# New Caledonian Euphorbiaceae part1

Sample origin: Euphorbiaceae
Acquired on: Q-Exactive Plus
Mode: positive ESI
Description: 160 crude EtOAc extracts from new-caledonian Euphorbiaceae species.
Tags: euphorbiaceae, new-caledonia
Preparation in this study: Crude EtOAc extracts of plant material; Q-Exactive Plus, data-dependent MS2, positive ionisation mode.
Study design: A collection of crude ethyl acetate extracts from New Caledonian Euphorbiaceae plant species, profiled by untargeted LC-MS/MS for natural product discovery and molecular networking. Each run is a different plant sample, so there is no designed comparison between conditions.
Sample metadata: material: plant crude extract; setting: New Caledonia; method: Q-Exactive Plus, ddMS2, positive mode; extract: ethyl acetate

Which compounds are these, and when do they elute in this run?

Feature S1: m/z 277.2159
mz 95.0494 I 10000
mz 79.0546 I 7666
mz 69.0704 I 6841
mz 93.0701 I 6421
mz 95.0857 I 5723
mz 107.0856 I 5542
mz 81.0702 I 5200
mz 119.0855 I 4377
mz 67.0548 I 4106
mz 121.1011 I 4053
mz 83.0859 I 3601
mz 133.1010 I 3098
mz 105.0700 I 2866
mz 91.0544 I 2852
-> Lipid FA 18:4 (C18H28O2, [M+H]+), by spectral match. Class: fatty acid. RT = 331 s.
Assigned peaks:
  133.1010 C10H13+
  119.0855 C9H11+
  107.0856 C8H11+
  105.0700 C8H9+
  95.0857 C7H11+
  95.0494 C6H7O+
  93.0701 C7H9+
  91.0544 C7H7+
  83.0859 C6H11+
  81.0702 C6H9+
  79.0546 C6H7+
  69.0704 C5H9+
  67.0548 C5H7+

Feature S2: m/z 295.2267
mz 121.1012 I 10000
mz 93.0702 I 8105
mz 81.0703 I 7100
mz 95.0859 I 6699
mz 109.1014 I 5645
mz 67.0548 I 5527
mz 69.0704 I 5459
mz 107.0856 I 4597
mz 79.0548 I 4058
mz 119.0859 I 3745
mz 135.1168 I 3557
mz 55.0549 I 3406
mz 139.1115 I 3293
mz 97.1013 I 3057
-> Tentative: FA 18:3;O (C18H30O3, [M+H]+). Only the carbons, unsaturation and extra oxygens of the chain are known. Compound class: fatty acid. RT = 254 s.
Assigned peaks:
  119.0859 C9H11+
  109.1014 C8H13+
  107.0856 C8H11+
  97.1013 C7H13+
  95.0859 C7H11+
  93.0702 C7H9+
  81.0703 C6H9+
  79.0548 C6H7+
  69.0704 C5H9+
  67.0548 C5H7+
  55.0549 C4H7+

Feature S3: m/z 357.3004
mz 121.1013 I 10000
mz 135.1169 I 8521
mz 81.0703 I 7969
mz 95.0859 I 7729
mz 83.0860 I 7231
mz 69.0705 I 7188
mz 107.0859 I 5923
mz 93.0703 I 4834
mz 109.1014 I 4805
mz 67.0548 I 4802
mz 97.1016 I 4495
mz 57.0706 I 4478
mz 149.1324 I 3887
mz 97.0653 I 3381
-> C21H40O4, seen as [M+H]+: MG 18:1. Compound class: monoacylglycerol. RT = 451 s.
Assigned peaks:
  149.1324 C11H17+
  109.1014 C8H13+
  107.0859 C8H11+
  97.1016 C7H13+
  97.0653 C6H9O+
  95.0859 C7H11+
  93.0703 C7H9+
  83.0860 C6H11+
  81.0703 C6H9+
  69.0705 C5H9+
  67.0548 C5H7+
  57.0706 C4H9+

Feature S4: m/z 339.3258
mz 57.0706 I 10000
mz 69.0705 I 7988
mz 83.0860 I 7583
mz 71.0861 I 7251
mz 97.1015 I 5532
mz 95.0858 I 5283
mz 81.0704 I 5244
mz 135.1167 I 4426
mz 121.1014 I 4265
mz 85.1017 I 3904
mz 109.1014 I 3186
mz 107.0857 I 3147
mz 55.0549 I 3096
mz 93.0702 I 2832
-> FA 22:1, C22H42O2, [M+H]+ (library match). Belongs to fatty acid. RT = 458 s.
Assigned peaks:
  109.1014 C8H13+
  107.0857 C8H11+
  97.1015 C7H13+
  95.0858 C7H11+
  93.0702 C7H9+
  85.1017 C6H13+
  83.0860 C6H11+
  81.0704 C6H9+
  71.0861 C5H11+
  69.0705 C5H9+
  57.0706 C4H9+
  55.0549 C4H7+

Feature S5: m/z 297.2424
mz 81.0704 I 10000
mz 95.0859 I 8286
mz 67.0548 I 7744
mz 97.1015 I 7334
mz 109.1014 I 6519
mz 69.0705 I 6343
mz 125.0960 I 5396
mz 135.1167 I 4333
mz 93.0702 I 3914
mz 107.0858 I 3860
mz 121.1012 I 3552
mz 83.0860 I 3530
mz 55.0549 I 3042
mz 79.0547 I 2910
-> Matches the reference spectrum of FA 18:2;O: C18H32O3, ion [M+H]+. Belongs to fatty acid. RT = 297 s.
Assigned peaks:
  125.0960 C8H13O+
  109.1014 C8H13+
  107.0858 C8H11+
  97.1015 C7H13+
  95.0859 C7H11+
  93.0702 C7H9+
  83.0860 C6H11+
  81.0704 C6H9+
  79.0547 C6H7+
  69.0705 C5H9+
  67.0548 C5H7+
  55.0549 C4H7+

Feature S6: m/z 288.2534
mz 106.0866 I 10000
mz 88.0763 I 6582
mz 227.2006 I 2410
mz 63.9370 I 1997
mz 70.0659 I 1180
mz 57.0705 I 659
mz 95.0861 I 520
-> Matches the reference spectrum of Lauryl diethanolamide. Formula C16H33NO3, ion [M+H]+, structure CCCCCCCCCCCC(=O)N(CCO)CCO. Chain isomers are possible. Compound class: Lipids and lipid-like molecules / Fatty Acyls. RT = 302 s.
Assigned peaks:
  227.2006 C14H27O2+ (C2H7NO lost)
  106.0866 C4H12NO2+
  95.0861 C7H11+
  88.0763 C4H10NO+
  70.0659 C4H8N+
  57.0705 C4H9+

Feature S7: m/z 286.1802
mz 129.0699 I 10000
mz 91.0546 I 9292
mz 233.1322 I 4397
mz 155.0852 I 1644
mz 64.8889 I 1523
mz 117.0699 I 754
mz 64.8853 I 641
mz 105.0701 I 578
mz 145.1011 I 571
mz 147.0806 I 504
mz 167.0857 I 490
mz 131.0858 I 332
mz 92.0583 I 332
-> [M+NH4]+ of 3,6-diphenylcyclohexane-1,2-diol (C18H20O2); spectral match. c1ccccc1C1CCC(c2ccccc2)C(O)C1O. (Organic oxygen compounds / Organooxygen compounds). RT = 252 s.
Assigned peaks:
  233.1322 C18H17+ (2 H2O + NH3 lost)
  167.0857 C13H11+
  155.0852 C12H11+
  147.0806 C10H11O+
  145.1011 C11H13+
  131.0858 C10H11+
  129.0699 C10H9+
  117.0699 C9H9+
  105.0701 C8H9+
  91.0546 C7H7+ benzyl/tropylium

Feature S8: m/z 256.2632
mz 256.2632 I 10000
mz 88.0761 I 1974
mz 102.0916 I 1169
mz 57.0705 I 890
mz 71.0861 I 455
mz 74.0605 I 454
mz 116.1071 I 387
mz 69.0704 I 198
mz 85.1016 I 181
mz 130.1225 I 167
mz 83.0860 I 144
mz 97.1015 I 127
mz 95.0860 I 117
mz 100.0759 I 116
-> Palmitamide, C16H33NO, [M+H]+, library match (level 2). SMILES CCCCCCCCCCCCCCCC(N)=O The spectrum does not place double bonds or branches. Belongs to Lipids and lipid-like molecules / Fatty Acyls. RT = 427 s.
Assigned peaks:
  256.2632 C16H34NO+ (precursor)
  130.1225 C7H16NO+
  116.1071 C6H14NO+
  102.0916 C5H12NO+
  100.0759 C5H10NO+
  97.1015 C7H13+
  95.0860 C7H11+
  88.0761 C4H10NO+
  85.1016 C6H13+
  83.0860 C6H11+
  74.0605 C3H8NO+
  71.0861 C5H11+
  69.0704 C5H9+
  57.0705 C4H9+

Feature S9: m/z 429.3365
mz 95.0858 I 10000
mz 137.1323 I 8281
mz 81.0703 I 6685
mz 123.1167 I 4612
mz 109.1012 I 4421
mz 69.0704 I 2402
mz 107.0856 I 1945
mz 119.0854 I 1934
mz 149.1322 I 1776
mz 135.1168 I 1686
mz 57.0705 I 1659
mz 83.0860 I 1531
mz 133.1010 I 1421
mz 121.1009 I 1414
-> Tentative: Ergosterol peroxide (C28H44O3, [M+H]+), CC(C)C(C)C=CC(C)C1CCC2C1(C)CCC1C23C=CC2(CC(O)CCC12C)OO3, or a close isomer. (Lipids and lipid-like molecules > Steroids and steroid derivatives). RT = 265 s.
Assigned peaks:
  149.1322 C11H17+
  137.1323 C10H17+
  133.1010 C10H13+
  123.1167 C9H15+
  119.0854 C9H11+
  109.1012 C8H13+
  107.0856 C8H11+
  95.0858 C7H11+
  83.0860 C6H11+
  81.0703 C6H9+
  69.0704 C5H9+
  57.0705 C4H9+

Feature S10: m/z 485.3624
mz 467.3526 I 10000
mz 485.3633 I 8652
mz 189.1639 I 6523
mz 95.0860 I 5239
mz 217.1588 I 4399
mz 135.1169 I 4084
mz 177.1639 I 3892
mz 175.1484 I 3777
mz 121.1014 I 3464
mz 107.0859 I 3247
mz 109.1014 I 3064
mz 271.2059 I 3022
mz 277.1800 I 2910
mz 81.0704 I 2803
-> C31H48O4, [M+H]+: COC(=O)C1(C)CCC2(C)CCC3(C)C(=C2C1)CC(=O)C1C2(C)CCC(O)C(C)(C)C2CCC13C or an isomer (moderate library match). The isomer Methyl glycyrrhetinate (COC(=O)C1(C)CCC2(C)CCC3(C)C(=CC(=O)C4C5(C)CCC(O)C(C)(C)C5CCC43C)C2C1) fits about as well. RT = 411 s.
Assigned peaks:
  485.3633 C31H49O4+ (precursor)
  467.3526 C31H47O3+ (H2O lost)
  271.2059 C19H27O+
  217.1588 C15H21O+
  189.1639 C14H21+
  177.1639 C13H21+
  175.1484 C13H19+
  109.1014 C8H13+
  107.0859 C8H11+
  95.0860 C7H11+
  81.0704 C6H9+

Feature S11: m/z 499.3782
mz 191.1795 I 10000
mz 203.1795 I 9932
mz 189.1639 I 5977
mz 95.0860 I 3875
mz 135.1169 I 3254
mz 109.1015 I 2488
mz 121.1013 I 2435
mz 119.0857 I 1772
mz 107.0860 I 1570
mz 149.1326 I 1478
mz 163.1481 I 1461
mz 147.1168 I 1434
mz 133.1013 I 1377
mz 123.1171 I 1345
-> C32H50O4, seen as [M+H]+. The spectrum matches Ursolic acid 3-acetate, CC(=O)OC1CCC2(C)C(CCC3(C)C2CC=C2C4C(C)C(C)CCC4(C(=O)O)CCC23C)C1(C)C (MSI level 2). The spectrum does not separate it from Oleanolic acid 3-acetate (CC(=O)OC1CCC2(C)C(CCC3(C)C2CC=C2C4CC(C)(C)CCC4(C(=O)O)CCC23C)C1(C)C). Class: Lipids and lipid-like molecules > Prenol lipids. RT = 387 s.
Assigned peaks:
  203.1795 C15H23+
  191.1795 C14H23+
  189.1639 C14H21+
  163.1481 C12H19+
  149.1326 C11H17+
  147.1168 C11H15+
  133.1013 C10H13+
  123.1171 C9H15+
  119.0857 C9H11+
  109.1015 C8H13+
  107.0860 C8H11+
  95.0860 C7H11+

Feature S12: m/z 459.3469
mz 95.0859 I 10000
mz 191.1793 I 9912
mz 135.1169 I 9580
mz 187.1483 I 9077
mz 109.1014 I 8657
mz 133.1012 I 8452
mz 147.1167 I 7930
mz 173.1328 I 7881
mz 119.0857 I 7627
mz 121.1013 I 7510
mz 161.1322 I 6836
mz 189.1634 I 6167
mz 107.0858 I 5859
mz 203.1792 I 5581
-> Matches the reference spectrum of Platanic acid. Formula C29H46O4, ion [M+H]+, structure C1CC(O)C(C)(C)C2CCC3(C)C(CCC4C5C(C(C)=O)CCC5(C(=O)O)CCC43C)C12C. Belongs to Lipids and lipid-like molecules / Steroids and steroid derivatives. RT = 313 s.
Assigned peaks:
  203.1792 C15H23+
  191.1793 C14H23+
  189.1634 C14H21+
  187.1483 C14H19+
  173.1328 C13H17+
  161.1322 C12H17+
  147.1167 C11H15+
  133.1012 C10H13+
  119.0857 C9H11+
  109.1014 C8H13+
  107.0858 C8H11+
  95.0859 C7H11+

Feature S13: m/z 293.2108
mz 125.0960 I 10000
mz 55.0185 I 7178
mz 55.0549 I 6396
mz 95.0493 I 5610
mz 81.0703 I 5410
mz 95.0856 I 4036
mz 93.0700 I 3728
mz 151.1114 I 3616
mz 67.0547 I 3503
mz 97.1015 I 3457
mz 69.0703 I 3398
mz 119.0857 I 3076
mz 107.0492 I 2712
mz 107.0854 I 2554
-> [M+H-H2O]+ of FA 18:3;O2, C18H30O4; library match, given at the level the spectrum supports. The places of the oxygens and of any double bond are not determined. Compound class: fatty acid. RT = 331 s.
Assigned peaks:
  151.1114 C10H15O+
  125.0960 C8H13O+
  119.0857 C9H11+
  107.0854 C8H11+
  107.0492 C7H7O+
  97.1015 C7H13+
  95.0856 C7H11+
  95.0493 C6H7O+
  93.0700 C7H9+
  81.0703 C6H9+
  69.0703 C5H9+
  67.0547 C5H7+
  55.0549 C4H7+
  55.0185 C3H3O+

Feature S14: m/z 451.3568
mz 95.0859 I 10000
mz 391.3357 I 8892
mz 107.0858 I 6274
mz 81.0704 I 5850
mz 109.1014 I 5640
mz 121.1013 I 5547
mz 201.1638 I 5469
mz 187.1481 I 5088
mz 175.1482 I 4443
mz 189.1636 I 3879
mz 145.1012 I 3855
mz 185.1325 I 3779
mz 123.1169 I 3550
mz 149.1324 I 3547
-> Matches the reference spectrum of methyl betulonate. Formula C31H48O3, ion [M+H-H2O]+, structure C12CCC3C4C(C(=C)C)CCC4(C(=O)OC)CCC3(C)C1(C)CCC1C(C)(C)C(=O)CCC12C. (Prenol lipids). RT = 394 s.
Assigned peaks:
  391.3357 C29H43+ (C2H4O2 lost)
  201.1638 C15H21+
  189.1636 C14H21+
  187.1481 C14H19+
  185.1325 C14H17+
  175.1482 C13H19+
  149.1324 C11H17+
  145.1012 C11H13+
  123.1169 C9H15+
  109.1014 C8H13+
  107.0858 C8H11+
  95.0859 C7H11+
  81.0704 C6H9+

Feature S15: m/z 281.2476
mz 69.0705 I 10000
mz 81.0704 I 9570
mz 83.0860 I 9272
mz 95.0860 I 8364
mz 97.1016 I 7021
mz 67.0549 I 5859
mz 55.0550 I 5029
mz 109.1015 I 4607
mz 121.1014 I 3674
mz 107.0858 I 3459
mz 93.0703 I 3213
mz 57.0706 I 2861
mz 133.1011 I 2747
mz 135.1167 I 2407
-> C18H32O2, seen as [M+H]+: FA 18:2. Class: fatty acid. RT = 352 s.
Assigned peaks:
  133.1011 C10H13+
  109.1015 C8H13+
  107.0858 C8H11+
  97.1016 C7H13+
  95.0860 C7H11+
  93.0703 C7H9+
  83.0860 C6H11+
  81.0704 C6H9+
  69.0705 C5H9+
  67.0549 C5H7+
  57.0706 C4H9+
  55.0550 C4H7+

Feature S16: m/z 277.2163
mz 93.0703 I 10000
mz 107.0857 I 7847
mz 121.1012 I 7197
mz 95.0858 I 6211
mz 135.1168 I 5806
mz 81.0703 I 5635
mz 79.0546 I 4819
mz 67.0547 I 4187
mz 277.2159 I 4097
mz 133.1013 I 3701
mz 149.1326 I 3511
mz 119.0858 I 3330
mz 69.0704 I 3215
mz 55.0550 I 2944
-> [M+H-H2O]+ of FA 18:3;O, C18H30O3; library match, given at the level the spectrum supports. The places of the oxygens and of any double bond are not determined. Class: fatty acid. RT = 273 s.
Assigned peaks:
  277.2159 C18H29O2+ (precursor)
  149.1326 C11H17+
  133.1013 C10H13+
  119.0858 C9H11+
  107.0857 C8H11+
  95.0858 C7H11+
  93.0703 C7H9+
  81.0703 C6H9+
  79.0546 C6H7+
  69.0704 C5H9+
  67.0547 C5H7+
  55.0550 C4H7+

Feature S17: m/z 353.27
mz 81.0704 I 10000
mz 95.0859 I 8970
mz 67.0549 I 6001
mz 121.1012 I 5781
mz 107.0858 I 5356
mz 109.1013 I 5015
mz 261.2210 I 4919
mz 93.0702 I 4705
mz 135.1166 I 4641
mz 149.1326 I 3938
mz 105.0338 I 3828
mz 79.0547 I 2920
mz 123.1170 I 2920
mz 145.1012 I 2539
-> Lipid MG 18:3 (C21H36O4, [M+H]+), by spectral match. Belongs to monoacylglycerol. RT = 393 s.
Assigned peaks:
  261.2210 C18H29O+ (C3H8O3 lost)
  149.1326 C11H17+
  145.1012 C11H13+
  123.1170 C9H15+
  109.1013 C8H13+
  107.0858 C8H11+
  95.0859 C7H11+
  93.0702 C7H9+
  81.0704 C6H9+
  79.0547 C6H7+
  67.0549 C5H7+

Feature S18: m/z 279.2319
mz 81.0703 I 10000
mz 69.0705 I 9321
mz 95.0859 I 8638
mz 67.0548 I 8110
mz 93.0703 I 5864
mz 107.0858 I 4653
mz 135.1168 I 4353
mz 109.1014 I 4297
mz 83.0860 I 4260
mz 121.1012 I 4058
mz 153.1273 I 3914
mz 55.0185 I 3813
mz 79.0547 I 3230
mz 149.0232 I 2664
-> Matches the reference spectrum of FA 18:2;O: C18H32O3, ion [M+H-H2O]+. Class: fatty acid. RT = 378 s.
Assigned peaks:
  109.1014 C8H13+
  107.0858 C8H11+
  95.0859 C7H11+
  93.0703 C7H9+
  83.0860 C6H11+
  81.0703 C6H9+
  79.0547 C6H7+
  69.0705 C5H9+
  67.0548 C5H7+

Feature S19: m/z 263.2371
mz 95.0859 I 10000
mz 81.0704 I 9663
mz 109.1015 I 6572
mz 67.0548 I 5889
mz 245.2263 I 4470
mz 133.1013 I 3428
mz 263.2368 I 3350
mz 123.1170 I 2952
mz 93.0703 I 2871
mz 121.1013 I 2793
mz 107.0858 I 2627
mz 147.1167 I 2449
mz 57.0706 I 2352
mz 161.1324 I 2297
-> 2,4,6-Tri-tert-butylphenol, C18H30O, [M+H]+, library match (level 2). SMILES CC(C)(C)c1cc(C(C)(C)C)cc(C(C)(C)C)c1O. Class: Benzenoids / Benzene and substituted derivatives. RT = 440 s.
Assigned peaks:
  263.2368 C18H31O+ (precursor)
  245.2263 C18H29+ (H2O lost)
  161.1324 C12H17+
  147.1167 C11H15+
  133.1013 C10H13+
  123.1170 C9H15+
  109.1015 C8H13+
  107.0858 C8H11+
  95.0859 C7H11+
  93.0703 C7H9+
  81.0704 C6H9+
  67.0548 C5H7+
  57.0706 C4H9+

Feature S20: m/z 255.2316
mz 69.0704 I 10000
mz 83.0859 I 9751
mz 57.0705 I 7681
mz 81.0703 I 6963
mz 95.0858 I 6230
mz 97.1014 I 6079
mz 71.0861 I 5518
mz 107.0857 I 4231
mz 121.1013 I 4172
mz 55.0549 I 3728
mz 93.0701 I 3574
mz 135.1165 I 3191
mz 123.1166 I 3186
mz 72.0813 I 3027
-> C16H30O2, seen as [M+H]+: FA 16:1. Class: fatty acid. RT = 327 s.
Assigned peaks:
  123.1166 C9H15+
  107.0857 C8H11+
  97.1014 C7H13+
  95.0858 C7H11+
  93.0701 C7H9+
  83.0859 C6H11+
  81.0703 C6H9+
  71.0861 C5H11+
  69.0704 C5H9+
  57.0705 C4H9+
  55.0549 C4H7+

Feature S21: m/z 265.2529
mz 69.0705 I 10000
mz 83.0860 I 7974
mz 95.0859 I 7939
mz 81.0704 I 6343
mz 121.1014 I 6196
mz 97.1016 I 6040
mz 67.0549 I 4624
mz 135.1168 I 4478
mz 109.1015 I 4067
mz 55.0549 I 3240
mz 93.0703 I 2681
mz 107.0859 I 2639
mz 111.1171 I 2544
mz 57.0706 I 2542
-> [M+H-H2O]+ of FA 18:1, C18H34O2; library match, given at the level the spectrum supports. Compound class: fatty acid. RT = 451 s.
Assigned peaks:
  111.1171 C8H15+
  109.1015 C8H13+
  107.0859 C8H11+
  97.1016 C7H13+
  95.0859 C7H11+
  93.0703 C7H9+
  83.0860 C6H11+
  81.0704 C6H9+
  69.0705 C5H9+
  67.0549 C5H7+
  57.0706 C4H9+
  55.0549 C4H7+

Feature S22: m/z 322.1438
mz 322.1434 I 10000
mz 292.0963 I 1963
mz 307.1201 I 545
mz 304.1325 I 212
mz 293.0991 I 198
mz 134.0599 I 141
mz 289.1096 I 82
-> Putatively Acronine (C20H19NO3, [M+H]+): COc1cc2c(c3c1c(=O)c1ccccc1n3C)C=CC(C)(C)O2. (Organoheterocyclic compounds / Quinolines and derivatives). RT = 270 s.
Assigned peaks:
  322.1434 C20H20NO3+ (precursor)
  307.1201 C19H17NO3+•
  304.1325 C20H18NO2+ (H2O lost)
  292.0963 C18H14NO3+ (C2H6 lost)
  134.0599 C8H8NO+

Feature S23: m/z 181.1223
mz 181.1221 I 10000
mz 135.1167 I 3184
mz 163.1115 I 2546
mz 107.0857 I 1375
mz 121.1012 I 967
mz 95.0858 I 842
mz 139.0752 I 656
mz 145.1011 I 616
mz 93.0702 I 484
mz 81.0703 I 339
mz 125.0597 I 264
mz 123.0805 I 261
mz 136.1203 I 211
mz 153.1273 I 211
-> Neutral formula C11H16O2 ([M+H]+); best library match Dihydroactinidiolide, SMILES CC1(C)CCCC2(C)OC(=O)C=C12. Compound class: Benzofurans. RT = 221 s.
Assigned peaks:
  181.1221 C11H17O2+ (precursor)
  163.1115 C11H15O+ (H2O lost)
  153.1273 C10H17O+ (CO lost)
  145.1011 C11H13+ (2 H2O lost)
  139.0752 C8H11O2+ (C3H6 lost)
  125.0597 C7H9O2+ (C4H8 lost)
  123.0805 C8H11O+ (C3H6O lost)
  107.0857 C8H11+ (C3H6O2 lost)
  95.0858 C7H11+ (C4H6O2 lost)
  93.0702 C7H9+ (C4H8O2 lost)
  81.0703 C6H9+

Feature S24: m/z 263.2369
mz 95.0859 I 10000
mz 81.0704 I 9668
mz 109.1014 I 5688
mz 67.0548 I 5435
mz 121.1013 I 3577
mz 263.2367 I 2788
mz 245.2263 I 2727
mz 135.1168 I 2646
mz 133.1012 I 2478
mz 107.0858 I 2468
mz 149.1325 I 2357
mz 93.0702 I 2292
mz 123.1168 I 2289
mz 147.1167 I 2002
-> C18H32O2, seen as [M+H-H2O]+: FA 18:2. (fatty acid). RT = 349 s.
Assigned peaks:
  263.2367 C18H31O+ (precursor)
  149.1325 C11H17+
  147.1167 C11H15+
  133.1012 C10H13+
  123.1168 C9H15+
  109.1014 C8H13+
  107.0858 C8H11+
  95.0859 C7H11+
  93.0702 C7H9+
  81.0704 C6H9+
  67.0548 C5H7+

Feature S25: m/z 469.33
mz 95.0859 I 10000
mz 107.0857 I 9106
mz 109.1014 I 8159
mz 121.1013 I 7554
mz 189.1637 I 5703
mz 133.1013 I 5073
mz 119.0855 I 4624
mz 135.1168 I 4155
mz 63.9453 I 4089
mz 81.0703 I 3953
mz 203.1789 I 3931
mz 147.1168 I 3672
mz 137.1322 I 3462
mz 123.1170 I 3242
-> C30H44O4, [M+H]+: CC1(C(=O)O)CCC2(C)CCC3(C)C(=C2C1)CC(=O)C1C2(C)CCC(=O)C(C)(C)C2CCC13C or an isomer (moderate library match). RT = 353 s.
Assigned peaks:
  189.1637 C14H21+
  147.1168 C11H15+
  133.1013 C10H13+
  123.1170 C9H15+
  119.0855 C9H11+
  109.1014 C8H13+
  107.0857 C8H11+
  95.0859 C7H11+
  81.0703 C6H9+

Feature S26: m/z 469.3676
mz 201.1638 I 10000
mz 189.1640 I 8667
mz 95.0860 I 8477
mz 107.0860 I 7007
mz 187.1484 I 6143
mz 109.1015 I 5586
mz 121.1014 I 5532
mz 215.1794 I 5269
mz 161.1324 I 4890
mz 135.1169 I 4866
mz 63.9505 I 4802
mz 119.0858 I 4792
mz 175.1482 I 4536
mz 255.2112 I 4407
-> C31H48O3, [M+H]+: methyl betulonate or an isomer (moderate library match). C=C(C)C1CCC2(C(=O)OC)CCC3(C)C(CCC4C5(C)CCC(=O)C(C)(C)C5CCC43C)C12. (Lipids and lipid-like molecules > Prenol lipids). RT = 395 s.
Assigned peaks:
  215.1794 C16H23+
  201.1638 C15H21+
  189.1640 C14H21+
  187.1484 C14H19+
  175.1482 C13H19+
  161.1324 C12H17+
  119.0858 C9H11+
  109.1015 C8H13+
  107.0860 C8H11+
  95.0860 C7H11+

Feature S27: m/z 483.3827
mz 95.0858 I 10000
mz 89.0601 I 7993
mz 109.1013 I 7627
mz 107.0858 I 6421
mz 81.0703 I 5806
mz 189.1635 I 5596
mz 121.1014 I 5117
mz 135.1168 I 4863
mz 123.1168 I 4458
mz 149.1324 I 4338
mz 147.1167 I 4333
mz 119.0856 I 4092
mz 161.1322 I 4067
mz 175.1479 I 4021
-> Level 3: C32H50O3 | [M+H]+ | C=C(C)C1CCC2(COC(C)=O)CCC3(C)C(CCC4C5(C)CCC(=O)C(C)(C)C5CCC43C)C12 or isomer. Belongs to Lipids and lipid-like molecules > Prenol lipids. RT = 431 s.
Assigned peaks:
  189.1635 C14H21+
  175.1479 C13H19+
  161.1322 C12H17+
  149.1324 C11H17+
  147.1167 C11H15+
  123.1168 C9H15+
  119.0856 C9H11+
  109.1013 C8H13+
  107.0858 C8H11+
  95.0858 C7H11+
  81.0703 C6H9+

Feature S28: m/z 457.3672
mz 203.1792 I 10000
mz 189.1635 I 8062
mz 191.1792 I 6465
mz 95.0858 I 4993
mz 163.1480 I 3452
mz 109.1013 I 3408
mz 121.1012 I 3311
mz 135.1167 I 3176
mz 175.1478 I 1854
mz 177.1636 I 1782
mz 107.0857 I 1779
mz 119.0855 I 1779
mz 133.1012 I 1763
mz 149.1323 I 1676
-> Level 3: C30H48O3 | [M+H]+ | Ursolic acid or isomer | CC1CCC2(C(=O)O)CCC3(C)C(=CCC4C5(C)CCC(O)C(C)(C)C5CCC43C)C2C1C Could also be Oleanolic acid (CC1(C)CCC2(C(=O)O)CCC3(C)C(=CCC4C5(C)CCC(O)C(C)(C)C5CCC43C)C2C1). (Lipids and lipid-like molecules / Prenol lipids). RT = 409 s.
Assigned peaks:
  203.1792 C15H23+
  191.1792 C14H23+
  189.1635 C14H21+
  177.1636 C13H21+
  175.1478 C13H19+
  163.1480 C12H19+
  149.1323 C11H17+
  133.1012 C10H13+
  119.0855 C9H11+
  109.1013 C8H13+
  107.0857 C8H11+
  95.0858 C7H11+

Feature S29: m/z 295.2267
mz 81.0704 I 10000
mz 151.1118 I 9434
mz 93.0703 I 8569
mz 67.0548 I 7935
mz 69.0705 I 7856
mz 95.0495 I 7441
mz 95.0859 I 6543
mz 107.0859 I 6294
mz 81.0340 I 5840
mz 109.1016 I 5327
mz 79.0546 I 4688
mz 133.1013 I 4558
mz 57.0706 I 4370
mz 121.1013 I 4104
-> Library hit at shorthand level: FA 18:3;O | C18H30O3 | [M+H]+. Belongs to fatty acid. RT = 360 s.
Assigned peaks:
  151.1118 C10H15O+
  133.1013 C10H13+
  109.1016 C8H13+
  107.0859 C8H11+
  95.0859 C7H11+
  95.0495 C6H7O+
  93.0703 C7H9+
  81.0704 C6H9+
  81.0340 C5H5O+
  79.0546 C6H7+
  69.0705 C5H9+
  67.0548 C5H7+
  57.0706 C4H9+
